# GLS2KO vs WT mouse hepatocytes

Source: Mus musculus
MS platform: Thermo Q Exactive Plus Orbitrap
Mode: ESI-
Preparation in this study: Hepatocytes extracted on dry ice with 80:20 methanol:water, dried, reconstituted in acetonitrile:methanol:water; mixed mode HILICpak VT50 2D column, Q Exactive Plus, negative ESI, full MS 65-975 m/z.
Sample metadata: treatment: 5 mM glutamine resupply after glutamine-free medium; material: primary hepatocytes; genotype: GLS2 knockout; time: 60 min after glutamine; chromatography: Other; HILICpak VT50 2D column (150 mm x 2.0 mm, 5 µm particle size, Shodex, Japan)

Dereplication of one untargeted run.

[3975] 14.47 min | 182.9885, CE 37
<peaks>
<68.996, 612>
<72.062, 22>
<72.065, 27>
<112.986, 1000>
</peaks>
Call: Ion formula C3HF6O2-; adduct and structure open.
Peak formulas, by exact mass: 112.986: C2F3O2- | 68.996: CF3-

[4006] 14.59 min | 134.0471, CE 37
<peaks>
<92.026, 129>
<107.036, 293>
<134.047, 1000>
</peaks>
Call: Ion formula C5H4N5-; adduct and structure open.
Peak formulas, by exact mass: 134.047: C5H4N5- precursor | 107.036: C4H3N4- | 92.026: C4H2N3-

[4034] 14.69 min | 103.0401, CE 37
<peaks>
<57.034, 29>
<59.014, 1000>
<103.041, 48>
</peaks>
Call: Ion formula C4H7O3-; adduct and structure open.
Peak formulas, by exact mass: 103.041: C4H7O3- precursor | 59.014: C2H3O2-

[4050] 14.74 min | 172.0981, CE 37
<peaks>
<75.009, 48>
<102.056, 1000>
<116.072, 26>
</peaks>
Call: C8H14NO3-; most likely C8H15NO3 as [M-H]-. No structure assigned.
Peak formulas, by exact mass: 102.056: C4H8NO2- | 75.009: C2H3O3-

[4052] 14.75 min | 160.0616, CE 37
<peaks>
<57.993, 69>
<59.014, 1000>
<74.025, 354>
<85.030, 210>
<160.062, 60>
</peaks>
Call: Ion formula C6H10NO4-; adduct and structure open.
Peak formulas, by exact mass: 160.062: C6H10NO4- precursor | 85.030: C4H5O2- | 74.025: C2H4NO2- | 59.014: C2H3O2- | 57.993: CNO2-

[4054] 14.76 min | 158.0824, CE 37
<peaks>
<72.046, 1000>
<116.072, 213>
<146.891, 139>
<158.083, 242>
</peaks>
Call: C7H12NO3-; most likely C7H13NO3 as [M-H]-. No structure assigned.
Peak formulas, by exact mass: 158.083: C7H12NO3- precursor | 116.072: C5H10NO2- | 72.046: C3H6NO-

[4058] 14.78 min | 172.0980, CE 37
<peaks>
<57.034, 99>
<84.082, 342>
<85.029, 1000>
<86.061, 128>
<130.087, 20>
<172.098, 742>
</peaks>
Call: C8H14NO3-; most likely C8H15NO3 as [M-H]-. No structure assigned.
Candidates for C8H15NO3 [M-H]-, with the chance of each: CC(C)(C(=O)O)N1CCOCC1 33% | not listed 67%
Peak formulas, by exact mass: 172.098: C8H14NO3- precursor | 86.061: C4H8NO- | 85.029: C4H5O2- | 84.082: C5H10N- | 57.034: C3H5O-

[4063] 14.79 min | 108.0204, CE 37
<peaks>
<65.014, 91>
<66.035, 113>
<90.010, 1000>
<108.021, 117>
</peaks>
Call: C4H2N3O-; most likely C4H3N3O as [M-H]-. No structure assigned.
Candidates for C4H3N3O [M-H]-, with the chance of each: 2-[amino(hydroxy)methylidene]propanedinitrile, N#CC(C#N)=C(N)O 20% | N#CCC(C#N)=NO (in silico) 11% | 2-[(hydroxyamino)methylidene]propanedinitrile, N#CC(C#N)=CNO 7% | not listed 62%
Peak formulas, by exact mass: 108.021: C4H2N3O- precursor | 90.010: C4N3- | 65.014: C3HN2-

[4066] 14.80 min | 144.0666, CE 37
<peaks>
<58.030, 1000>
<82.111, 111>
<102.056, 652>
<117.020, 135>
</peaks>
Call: C6H10NO3-; most likely C6H11NO3 as [M-H]-. No structure assigned.
Candidates for C6H11NO3 [M-H]-, with the chance of each: 4-acetamidobutanoate, CC(=O)NCCCC(=O)O 31% | 3-acetamidobutanoic acid, CC(=O)NC(C)CC(=O)O 12% | 2-acetamidobutanoic acid, CCC(NC(C)=O)C(=O)O 6% | not listed 51%
Peak formulas, by exact mass: 102.056: C4H8NO2- | 58.030: C2H4NO-

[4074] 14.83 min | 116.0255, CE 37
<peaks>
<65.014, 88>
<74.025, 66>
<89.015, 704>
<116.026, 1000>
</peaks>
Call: C6H2N3-; most likely C6H3N3 as [M-H]-. No structure assigned.
Candidates for C6H3N3 [M-H]-, with the chance of each: prop-1-ene-1,1,3-tricarbonitrile, N#CCC=C(C#N)C#N 11% | 1H-pyrrole-3,4-dicarbonitrile, N#Cc1c[nH]cc1C#N 4% | 1H-pyrrole-2,3-dicarbonitrile, N#Cc1cc[nH]c1C#N 3% | not listed 82%

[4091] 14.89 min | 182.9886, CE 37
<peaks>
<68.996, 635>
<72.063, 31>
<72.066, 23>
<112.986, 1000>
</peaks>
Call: Ion formula C3HF6O2-; adduct and structure open.
Peak formulas, by exact mass: 112.986: C2F3O2- | 68.996: CF3-

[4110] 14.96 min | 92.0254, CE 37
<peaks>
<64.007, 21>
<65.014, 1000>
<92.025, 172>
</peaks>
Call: C4H2N3-; most likely C4H3N3 as [M-H]-. No structure assigned. Likely class: Organonitrogen compounds.
Candidates for C4H3N3 [M-H]-, with the chance of each: 2-(aminomethylidene)propanedinitrile, N#CC(C#N)=CN 15% | 2-aminobut-2-enedinitrile, N#CC=C(N)C#N 5% | 1H-pyrazole-4-carbonitrile, N#Cc1cn[nH]c1 4% | not listed 76%
Peak formulas, by exact mass: 92.025: C4H2N3- precursor | 65.014: C3HN2-

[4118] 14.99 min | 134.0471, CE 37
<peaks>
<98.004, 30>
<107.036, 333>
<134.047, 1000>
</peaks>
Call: Ion formula C5H4N5-; adduct and structure open.
Peak formulas, by exact mass: 134.047: C5H4N5- precursor | 107.036: C4H3N4-

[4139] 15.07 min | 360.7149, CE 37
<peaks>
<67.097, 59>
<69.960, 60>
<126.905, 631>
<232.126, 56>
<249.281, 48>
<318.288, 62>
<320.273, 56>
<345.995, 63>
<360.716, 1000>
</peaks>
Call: Unknown.

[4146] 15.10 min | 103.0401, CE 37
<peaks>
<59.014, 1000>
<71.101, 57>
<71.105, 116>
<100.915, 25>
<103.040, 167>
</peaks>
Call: Ion formula C4H7O3-; adduct and structure open.
Peak formulas, by exact mass: 103.040: C4H7O3- precursor | 59.014: C2H3O2-

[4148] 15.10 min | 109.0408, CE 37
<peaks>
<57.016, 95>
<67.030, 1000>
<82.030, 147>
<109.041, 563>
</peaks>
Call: C5H5N2O-; most likely C5H6N2O as [M-H]-. No structure assigned.
Candidates for C5H6N2O [M-H]-, with the chance of each: 1-Acetylimidazole, CC(=O)n1ccnc1 16% | not listed 84%
Peak formulas, by exact mass: 109.041: C5H5N2O- precursor | 82.030: C4H4NO- | 67.030: C3H3N2-

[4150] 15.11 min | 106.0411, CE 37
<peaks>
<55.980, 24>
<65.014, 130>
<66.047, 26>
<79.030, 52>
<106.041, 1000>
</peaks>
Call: C5H4N3-; most likely C5H5N3 as [M-H]-. No structure assigned.
Candidates for C5H5N3 [M-H]-, with the chance of each: 2,3,7-triazabicyclo[4.2.0]octa-1(8),4,6-triene, c1cc2ncc-2[nH][nH]1 6% | 2-(1H-pyrazol-4-yl)acetonitrile, N#CCc1cn[nH]c1 5% | 2-(1H-imidazol-5-yl)acetonitrile, N#CCc1cnc[nH]1 4% | not listed 85%
Peak formulas, by exact mass: 106.041: C5H4N3- precursor | 79.030: C4H3N2- | 65.014: C3HN2-

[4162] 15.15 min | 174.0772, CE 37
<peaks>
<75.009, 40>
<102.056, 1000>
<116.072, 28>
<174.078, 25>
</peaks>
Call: C7H12NO4-; most likely C7H13NO4 as [M-H]-. No structure assigned.
Peak formulas, by exact mass: 174.078: C7H12NO4- precursor | 102.056: C4H8NO2-
